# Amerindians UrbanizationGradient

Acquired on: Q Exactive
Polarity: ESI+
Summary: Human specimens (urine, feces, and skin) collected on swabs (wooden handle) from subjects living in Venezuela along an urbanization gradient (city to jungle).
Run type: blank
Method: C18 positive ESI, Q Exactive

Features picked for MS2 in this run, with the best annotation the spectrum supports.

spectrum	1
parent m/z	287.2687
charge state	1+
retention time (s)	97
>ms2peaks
55.055	2% (C4H7+)
60.045	5% (C2H6NO+)
70.066	8% (C4H8N+)
72.081	3% (C4H10N+)
84.081	8% (C5H10N+)
86.097	7% (C5H12N+)
98.097	2% (C6H12N+)
101.060	3% (C5H9O2+)
110.071	2%
115.087	2% (C5H11N2O+)
116.071	13% (C5H10NO2+)
128.107	2% (C7H14NO+)
129.102	2% (C6H13N2O+)
130.087	2% (C6H12NO2+)
143.118	2% (C7H15N2O+)
144.102	8% (C7H14NO2+)
145.076	4%
170.027	2%
187.087	5%
200.128	2%
210.222	3% (C14H28N+ (loss of C2H7NO2))
225.233	3% (C14H29N2+ (loss of C2H6O2))
234.222	2% (C16H28N+ (loss of 2 H2O + NH3))
239.248	3% (C15H31N2+ (loss of CH4O2))
252.232	5% (C16H30NO+ (loss of H2O + NH3))
269.259	10% (C16H33N2O+ (loss of H2O))
270.240	2%
287.269	100% (C16H35N2O2+ precursor)
END
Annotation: Ion C16H35N2O2+, likely [M+H]+ of C16H34N2O2; structure open.

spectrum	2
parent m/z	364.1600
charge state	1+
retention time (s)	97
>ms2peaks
69.070	12% (C5H9+)
70.065	19% (C4H8N+)
72.081	10% (C4H10N+)
83.049	9% (C5H7O+)
84.081	30% (C5H10N+)
85.029	11% (C4H5O2+)
86.097	21% (C5H12N+)
90.055	66% (C3H8NO2+)
95.049	7% (C6H7O+)
101.060	7% (C5H9O2+)
103.039	16% (C4H7O3+)
113.060	8% (C6H9O2+)
116.034	15% (C4H6NO3+)
116.071	11% (C5H10NO2+)
124.076	20% (C7H10NO+)
127.039	12% (C6H7O3+)
130.086	11% (C6H12NO2+)
142.087	9% (C7H12NO2+)
166.087	9% (C9H12NO2+)
167.070	47% (C9H11O3+)
168.074	7%
184.097	35% (C9H14NO3+)
202.108	100% (C9H16NO4+)
204.086	6% (C8H14NO5+)
220.118	85% (C9H18NO5+)
244.118	9% (C11H18NO5+)
265.119	7%
346.147	7%
END
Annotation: Ion formula C15H26NO9+; adduct and structure open.

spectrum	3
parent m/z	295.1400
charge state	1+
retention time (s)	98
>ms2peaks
55.055	23% (C4H7+)
70.066	31% (C4H8N+)
72.081	13% (C4H10N+)
83.049	12% (C5H7O+)
84.081	49% (C5H10N+)
86.097	34% (C5H12N+)
95.061	32% (C5H7N2+)
101.060	37% (C5H9O2+)
116.071	11% (C5H10NO2+)
120.081	21% (C8H10N+)
129.102	15% (C6H13N2O+)
130.086	13% (C6H12NO2+)
135.044	23% (C8H7O2+)
136.076	10% (C8H10NO+)
150.078	29%
162.092	44% (C10H12NO+)
194.117	17% (C11H16NO2+)
195.113	47% (C10H15N2O2+)
196.096	16% (C10H14NO3+ (loss of C3H5N3O))
201.124	9% (C9H17N2O3+ (loss of C4H2N2O))
206.118	16% (C12H16NO2+ (loss of CH3N3O2))
231.113	12%
247.108	9%
260.103	30% (C13H14N3O3+ (loss of H2O + NH3))
265.119	12%
277.120	19%
277.154	14%
278.113	100% (C13H16N3O4+ (loss of NH3))
END
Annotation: Ion C13H19N4O4+, likely [M+H]+ of C13H18N4O4; structure open.

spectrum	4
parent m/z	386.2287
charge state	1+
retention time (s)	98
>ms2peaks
83.061	2% (C4H7N2+)
95.060	6% (C5H7N2+)
97.065	1%
110.071	38% (C5H8N3+)
112.087	5% (C5H10N3+)
113.071	1%
156.077	16% (C6H10N3O2+)
325.211	1%
340.223	23% (C17H30N3O4+ (loss of CH2O2))
341.210	1%
342.240	3% (C17H32N3O4+ (loss of CO2))
386.229	100% (C18H32N3O6+ precursor)
END
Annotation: Best ion formula, uncertain: C18H32N3O6+.

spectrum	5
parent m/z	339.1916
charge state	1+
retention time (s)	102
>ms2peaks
55.055	5% (C4H7+)
70.066	12% (C4H8N+)
72.081	9% (C4H10N+)
84.081	50% (C5H10N+)
85.065	6% (C5H9O+)
86.097	12% (C5H12N+)
100.076	6% (C5H10NO+)
101.060	6% (C5H9O2+)
102.091	4% (C5H12NO+)
108.044	5% (C6H6NO+)
110.071	6%
111.044	7% (C6H7O2+)
116.071	11% (C5H10NO2+)
126.055	9% (C6H8NO2+)
128.070	4% (C6H10NO2+)
129.102	5% (C6H13N2O+)
130.086	30% (C6H12NO2+)
136.076	6% (C8H10NO+)
154.086	5% (C8H12NO2+)
164.071	5% (C9H10NO2+)
180.077	28%
214.144	4% (C11H20NO3+)
222.022	4%
223.108	5% (C11H15N2O3+)
239.139	5% (C12H19N2O3+)
321.145	5%
321.182	9% (C17H25N2O4+ (loss of H2O))
339.193	100% (C17H27N2O5+ precursor)
END
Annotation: Ion formula C17H27N2O5+; adduct and structure open. This ion alone may not settle the call.

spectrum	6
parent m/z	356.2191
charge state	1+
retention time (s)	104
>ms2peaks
70.065	3%
72.081	1%
83.061	2% (C4H7N2+)
84.081	5%
86.097	3%
95.060	6% (C5H7N2+)
110.071	46% (C5H8N3+)
112.087	5%
116.071	3%
130.086	1%
156.077	21% (C6H10N3O2+)
239.139	1%
310.212	22% (C16H28N3O3+ (loss of CH2O2))
312.229	2%
356.219	100% (C17H30N3O5+ precursor)
END
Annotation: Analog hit: C10:0 N-Acyl Histidine | CCCCCCCCCC(=O)NC(Cc1c[nH]cn1)C(=O)O | [M+H]+ | delta +46.0055 | +CH2O2. 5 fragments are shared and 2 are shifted. That gives C17H29N3O5 ([M+H]+). The scaffold is a hypothesis.

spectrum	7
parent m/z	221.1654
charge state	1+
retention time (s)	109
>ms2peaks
69.070	4% (C5H9+)
70.066	11% (C4H8N+)
72.081	43% (C4H10N+)
83.086	5% (C6H11+)
84.081	10% (C5H10N+)
86.097	12% (C5H12N+)
87.044	3%
91.054	4%
100.076	2%
105.070	24% (C8H9+)
110.071	2%
111.081	3%
112.087	5%
120.081	4%
130.065	20%
132.044	2%
133.065	20% (C9H9O+ (loss of C4H12N2))
136.112	4% (C9H14N+ (loss of C4H7NO))
148.076	9% (C9H10NO+ (loss of C4H11N))
158.060	8%
176.071	45%
204.139	100% (C13H18NO+ (loss of NH3))
205.142	5%
221.165	52% (C13H21N2O+ precursor)
END
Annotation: Ion C13H21N2O+, likely [M+H]+ of C13H20N2O; structure open.
Possible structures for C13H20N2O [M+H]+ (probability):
- 12% N-(4-aminobutyl)-3-phenylpropanamide, NCCCCNC(=O)CCc1ccccc1 (in silico)
- 88% not listed

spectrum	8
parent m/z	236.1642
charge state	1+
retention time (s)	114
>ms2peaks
55.055	16% (C4H7+)
69.070	2%
70.065	3% (C4H8N+)
71.050	1%
72.081	4% (C4H10N+)
81.070	1%
83.049	8% (C5H7O+)
84.081	7% (C5H10N+)
86.097	4% (C5H12N+)
93.070	2%
101.060	28% (C5H9O2+)
105.070	1%
107.086	1%
111.092	6%
136.077	2%
136.112	65% (C9H14N+)
137.116	2%
217.164	1%
218.081	3%
236.164	100% (C14H22NO2+ precursor)
END
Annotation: Ion formula C14H22NO2+; adduct and structure open.

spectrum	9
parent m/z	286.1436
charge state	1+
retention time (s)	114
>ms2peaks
55.055	13% (C4H7+)
59.050	2% (C3H7O+)
70.065	4% (C4H8N+)
72.081	2%
83.049	6% (C5H7O+)
84.081	5% (C5H10N+)
86.097	4% (C5H12N+)
101.060	28% (C5H9O2+)
102.063	1%
108.081	5% (C7H10N+)
116.071	4% (C5H10NO2+)
122.096	2%
150.091	3% (C9H12NO+)
168.102	9% (C9H14NO2+)
169.061	1%
169.105	2%
186.091	55% (C12H12NO+)
187.095	3%
241.083	1%
286.143	100% (C17H20NO3+ precursor)
END
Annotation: Ion formula C17H20NO3+; adduct and structure open.

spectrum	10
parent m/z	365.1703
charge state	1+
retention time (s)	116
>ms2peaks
55.055	9% (C4H7+)
70.065	21% (C4H8N+)
72.081	11% (C4H10N+)
83.049	4% (C5H7O+)
84.044	4% (C4H6NO+)
84.081	33% (C5H10N+)
86.097	29% (C5H12N+)
97.065	4% (C6H9O+)
101.060	11% (C5H9O2+)
110.071	5%
116.071	15% (C5H10NO2+)
120.081	6% (C8H10N+)
128.071	4% (C6H10NO2+)
129.102	6% (C6H13N2O+)
130.086	10% (C6H12NO2+)
136.076	4% (C8H10NO+)
156.077	3%
157.134	8% (C8H17N2O+)
172.097	6% (C8H14NO3+)
204.138	4% (C13H18NO+)
221.129	3% (C12H17N2O2+)
247.108	22% (C13H15N2O3+)
261.123	4% (C14H17N2O3+)
301.183	4%
346.170	8%
347.160	56% (C18H23N2O5+ (loss of H2O))
348.161	5%
365.171	100% (C18H25N2O6+ precursor)
END
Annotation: Best ion formula, uncertain: C18H25N2O6+.

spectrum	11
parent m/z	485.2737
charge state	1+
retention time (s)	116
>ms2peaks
70.065	100% (C4H8N+)
72.081	3%
84.045	4% (C4H6NO+)
84.081	7% (C5H10N+)
86.097	9% (C5H12N+)
101.071	13% (C4H9N2O+)
115.087	36% (C5H11N2O+)
116.071	15% (C5H10NO2+)
127.087	7% (C6H11N2O+)
129.066	3%
155.082	6% (C7H11N2O2+)
172.108	3%
192.066	3%
197.128	6% (C10H17N2O2+)
198.124	8% (C9H16N3O2+)
201.196	6% (C11H25N2O+)
220.061	3%
226.119	52% (C10H16N3O3+)
242.150	10% (C11H20N3O3+)
243.143	7%
244.129	3%
260.161	4% (C11H22N3O4+)
283.140	4% (C12H19N4O4+)
340.187	9% (C16H26N3O5+)
354.178	9% (C15H24N5O5+)
357.214	33% (C16H29N4O5+)
467.264	3%
485.275	6% (C21H37N6O7+ precursor)
END
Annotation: Ion C21H37N6O7+, likely [M+H]+ of C21H36N6O7; structure open.

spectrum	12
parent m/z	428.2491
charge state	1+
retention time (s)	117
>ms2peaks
69.034	27% (C4H5O+)
70.066	10%
83.049	17% (C5H7O+)
84.081	10%
86.097	7%
87.044	58% (C4H7O2+)
89.060	100% (C4H9O2+)
95.049	6% (C6H7O+)
99.044	46% (C5H7O2+)
107.070	8% (C4H11O3+)
111.044	47% (C6H7O2+)
116.071	7%
125.060	11% (C7H9O2+)
129.055	7% (C6H9O3+)
131.070	16% (C6H11O3+)
133.086	48%
137.060	5% (C8H9O2+)
150.078	13%
151.097	9% (C6H15O4+)
155.070	26% (C8H11O3+)
173.081	7% (C8H13O4+)
175.097	6% (C8H15O4+)
177.112	7% (C8H17O4+)
199.096	8% (C10H15O4+)
243.122	6%
261.133	10%
311.160	8%
411.223	57% (C18H35O10+ (loss of NH3))
END
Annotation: Ion C18H38NO10+, likely [M+NH4]+ of C18H34O10; structure open.

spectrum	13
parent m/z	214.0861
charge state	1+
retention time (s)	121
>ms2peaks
70.065	12%
81.070	5%
84.081	9%
86.097	10%
93.070	5% (C7H9+)
95.086	6%
105.070	17% (C8H9+)
107.086	6%
116.071	14%
124.076	9%
133.101	6%
135.117	10%
138.091	7%
153.091	8%
154.065	44% (C11H8N+ (loss of C2H4O2))
155.071	5%
167.071	5%
168.081	100% (C12H10N+ (loss of CH2O2))
168.137	4%
169.087	8%
170.097	5% (C12H12N+ (loss of CO2))
172.076	7% (C11H10NO+ (loss of C2H2O))
177.128	7%
178.121	5%
179.107	5%
195.138	9%
196.076	8% (C13H10NO+ (loss of H2O))
214.086	13% (C13H12NO2+ precursor)
END
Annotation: Ion formula C13H12NO2+; adduct and structure open. Possibly formed in the source.

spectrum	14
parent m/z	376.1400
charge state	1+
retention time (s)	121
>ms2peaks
57.034	8% (C3H5O+)
69.034	11% (C4H5O+)
70.066	19% (C4H8N+)
72.081	14% (C4H10N+)
84.081	33% (C5H10N+)
86.097	25% (C5H12N+)
99.044	10% (C5H7O2+)
110.071	8%
116.071	19% (C5H10NO2+)
120.081	12% (C8H10N+)
129.102	7%
130.086	10% (C6H12NO2+)
235.075	9% (C16H11O2+)
243.088	100% (C11H15O6+)
253.086	20% (C16H13O3+)
255.102	26% (C16H15O3+)
275.139	15%
281.080	10% (C17H13O4+ (loss of C2H9NO3))
295.096	91% (C18H15O4+ (loss of CH7NO3))
296.099	7%
297.112	17% (C18H17O4+ (loss of CH5NO3))
299.091	10% (C17H15O5+ (loss of C2H7NO2))
312.122	34% (C18H18NO4+ (loss of CH2O2 + H2O))
313.106	37% (C18H17O5+ (loss of CH5NO2))
323.091	9% (C19H15O5+ (loss of 2 H2O + NH3))
330.133	52% (C18H20NO5+ (loss of CH2O2))
359.111	26% (C19H19O7+ (loss of NH3))
376.142	20% (C19H22NO7+ precursor)
END
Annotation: Ion formula C19H22NO7+; adduct and structure open.

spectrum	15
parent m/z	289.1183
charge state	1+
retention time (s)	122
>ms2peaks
70.066	19% (C4H8N+)
72.081	4%
84.045	3%
84.081	10% (C5H10N+)
86.097	19% (C5H12N+)
116.071	4% (C5H10NO2+)
130.065	5% (C9H8N+)
146.060	5% (C9H8NO+)
146.097	5% (C10H12N+)
158.081	9% (C7H12NO3+)
168.081	5% (C12H10N+)
170.097	50% (C12H12N+)
176.092	15%
180.081	16% (C13H10N+)
182.096	7% (C13H12N+)
188.071	13% (C11H10NO2+)
192.102	18% (C11H14NO2+ (loss of C4H3NO2))
198.091	6% (C13H12NO+ (loss of C2H5NO3))
210.092	14% (C14H12NO+ (loss of CH5NO3))
212.071	5% (C13H10NO2+ (loss of C2H7NO2))
216.102	100% (C13H14NO2+ (loss of C2H3NO2))
217.105	4%
226.087	10% (C14H12NO2+ (loss of CH5NO2))
235.133	6%
252.159	4%
270.170	3%
272.092	42% (C15H14NO4+ (loss of NH3))
289.118	25% (C15H17N2O4+ precursor)
END
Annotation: Ion formula C15H17N2O4+; adduct and structure open.

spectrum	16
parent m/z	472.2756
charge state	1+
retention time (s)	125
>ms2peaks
69.034	20% (C4H5O+)
73.029	6% (C3H5O2+)
81.034	3%
83.049	11% (C5H7O+)
87.044	46% (C4H7O2+)
89.060	100% (C4H9O2+)
95.049	4% (C6H7O+)
99.044	39% (C5H7O2+)
107.070	4%
111.044	33% (C6H7O2+)
125.060	11% (C7H9O2+)
129.055	6% (C6H9O3+)
131.070	9% (C6H11O3+)
133.086	52%
137.060	5% (C8H9O2+)
151.097	7% (C6H15O4+)
155.070	25% (C8H11O3+)
173.081	6% (C8H13O4+)
175.097	6% (C8H15O4+)
177.112	9% (C8H17O4+)
195.123	6% (C8H19O5+)
199.096	5% (C10H15O4+)
243.123	6% (C12H19O5+)
261.133	7%
305.159	7%
367.197	3%
411.223	3%
455.249	37% (C20H39O11+ (loss of NH3))
END
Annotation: Ion C20H42NO11+, likely [M+NH4]+ of C20H38O11; structure open.
Possible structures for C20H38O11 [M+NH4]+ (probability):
- 12% OCCOCCOCCOCCOC1COC2C(OCCOCCOCCO)COC12 (in silico)
- 3% OCCOCCOCCOCCOC=COC=COCCOCCOCCOCCO (in silico)
- 85% not listed

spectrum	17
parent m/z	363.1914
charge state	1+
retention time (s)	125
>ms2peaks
55.055	3%
70.066	44% (C4H8N+)
72.081	5% (C4H10N+)
83.049	2%
84.081	5% (C5H10N+)
86.097	5% (C5H12N+)
101.060	12% (C5H9O2+)
112.076	4% (C6H10NO+)
116.071	6% (C5H10NO2+)
120.081	4% (C8H10N+)
170.118	100% (C9H16NO2+)
171.121	3%
263.139	4% (C14H19N2O3+)
345.183	3%
363.192	49% (C19H27N2O5+ precursor)
END
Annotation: Ion C19H27N2O5+, likely [M+H]+ of C19H26N2O5; structure open.

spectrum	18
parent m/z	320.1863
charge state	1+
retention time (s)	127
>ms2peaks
55.055	4% (C4H7+)
70.066	2% (C4H8N+)
72.081	1%
83.049	2% (C5H7O+)
84.081	6% (C5H10N+)
86.097	2% (C5H12N+)
100.076	2% (C5H10NO+)
101.060	8% (C5H9O2+)
111.080	1%
116.071	2% (C5H10NO2+)
120.081	1%
122.060	11% (C7H8NO+)
136.076	26% (C8H10NO+)
150.055	17% (C8H8NO2+)
150.091	1% (C9H12NO+)
164.071	1% (C9H10NO2+)
168.066	4% (C8H10NO3+)
180.102	2% (C10H14NO2+)
184.112	1% (C13H14N+)
195.089	2%
202.123	1%
219.113	1%
220.134	25% (C13H18NO2+)
221.132	2% (C17H17+ (loss of CH9NO4))
243.113	1%
285.122	1%
301.155	2%
320.186	100% (C18H26NO4+ precursor)
END
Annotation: Ion formula C18H26NO4+; adduct and structure open.

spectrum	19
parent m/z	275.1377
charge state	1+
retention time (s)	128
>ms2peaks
55.055	6% (C4H7+)
56.050	3%
70.065	2%
84.081	44% (C5H10N+)
86.097	2%
100.076	12% (C5H10NO+)
101.060	18% (C5H9O2+)
112.076	99% (C6H10NO+)
118.086	3%
130.065	27% (C9H8N+)
130.086	75% (C6H12NO2+)
131.068	3%
140.071	100% (C7H10NO2+)
141.074	2%
146.092	6%
157.076	6% (C10H9N2+)
158.060	2%
159.092	4%
174.103	4%
180.081	3%
202.087	5% (C12H12NO2+ (loss of C3H7NO))
211.123	2%
239.118	5% (C15H15N2O+ (loss of 2 H2O))
257.128	50% (C15H17N2O2+ (loss of H2O))
258.132	2%
275.137	11% (C15H19N2O3+ precursor)
END
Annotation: Ion C15H19N2O3+, likely [M+H]+ of C15H18N2O3; structure open.
Possible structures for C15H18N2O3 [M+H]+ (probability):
- 10% O=C(O)CCCCNCC(=O)c1c[nH]c2ccccc12 (in silico)
- 90% not listed

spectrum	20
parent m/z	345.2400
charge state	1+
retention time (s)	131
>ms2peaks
55.055	4% (C4H7+)
69.070	2%
70.065	5% (C4H8N+)
72.081	3%
83.049	2%
84.081	9% (C5H10N+)
86.097	46% (C5H12N+)
101.060	11% (C5H9O2+)
107.049	3%
112.076	8% (C6H10NO+)
116.071	3%
123.044	8% (C7H7O2+)
126.092	2%
130.086	2%
168.138	36% (C10H18NO+)
186.149	100% (C10H20NO2+)
187.143	7%
196.133	10% (C11H18NO2+)
199.181	5% (C11H23N2O+)
245.188	2%
345.239	26% (C17H33N2O5+ precursor)
END
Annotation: Ion C17H33N2O5+, likely [M+H]+ of C17H32N2O5; structure open.

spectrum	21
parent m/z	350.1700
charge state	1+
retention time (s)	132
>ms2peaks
55.055	13% (C4H7+)
60.081	5% (C3H10N+)
70.065	18% (C4H8N+)
72.081	8% (C4H10N+)
83.049	8% (C5H7O+)
84.081	18% (C5H10N+)
86.097	13% (C5H12N+)
101.060	16% (C5H9O2+)
110.071	6% (C5H8N3+)
116.071	21% (C5H10NO2+)
120.081	5% (C8H10N+)
130.086	7% (C6H12NO2+)
149.071	11% (C8H9N2O+)
156.077	7% (C6H10N3O2+)
180.102	6% (C10H14NO2+)
202.098	9% (C11H12N3O+)
207.113	8% (C11H15N2O2+)
244.145	12% (C14H18N3O+)
249.123	100% (C13H17N2O3+)
250.127	24%
260.139	13% (C14H18N3O2+ (loss of C3H6O3))
265.129	7%
286.155	5% (C16H20N3O2+ (loss of CH2O2 + H2O))
290.150	80% (C15H20N3O3+ (loss of C2H4O2))
291.153	6%
304.165	6% (C16H22N3O3+ (loss of CH2O2))
314.149	12% (C17H20N3O3+ (loss of 2 H2O))
332.160	24% (C17H22N3O4+ (loss of H2O))
END
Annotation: Ion C17H24N3O5+, likely [M+H]+ of C17H23N3O5; structure open.
Possible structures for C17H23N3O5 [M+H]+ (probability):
- 18% Ser-Phe-Pro, NC(CO)C(=O)NC(Cc1ccccc1)C(=O)N1CCCC1C(=O)O
- 6% Phe-Ser-Pro, NC(Cc1ccccc1)C(=O)NC(CO)C(=O)N1CCCC1C(=O)O
- 76% not listed

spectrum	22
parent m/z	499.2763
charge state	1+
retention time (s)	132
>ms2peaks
69.034	18% (C4H5O+)
70.065	5%
73.029	6% (C3H5O2+)
81.034	3%
83.049	11% (C5H7O+)
84.081	5%
86.097	5%
87.044	45% (C4H7O2+)
89.060	100% (C4H9O2+)
95.049	5% (C6H7O+)
99.044	36% (C5H7O2+)
107.070	4%
110.071	4%
111.044	27% (C6H7O2+)
125.060	10% (C7H9O2+)
129.055	5% (C6H9O3+)
131.070	7% (C6H11O3+)
133.086	45%
137.060	6% (C8H9O2+)
151.097	5% (C6H15O4+)
155.070	18% (C8H11O3+)
156.077	5%
173.081	6% (C8H13O4+)
175.097	4%
177.112	7% (C8H17O4+)
195.123	5% (C8H19O5+)
199.096	4%
447.347	4%
END
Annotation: Ion C22H43O12+, likely [M+H]+ of C22H42O12; structure open.
Possible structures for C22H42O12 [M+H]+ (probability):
- 43% OCCOCCOCCOCCOC1COC2C(OCCOCCOCCOCCO)COC12
- 11% O=C(CCCCC(=O)OCCOCCOCCOCCO)OCCOCCOCCOCCO
- 46% not listed
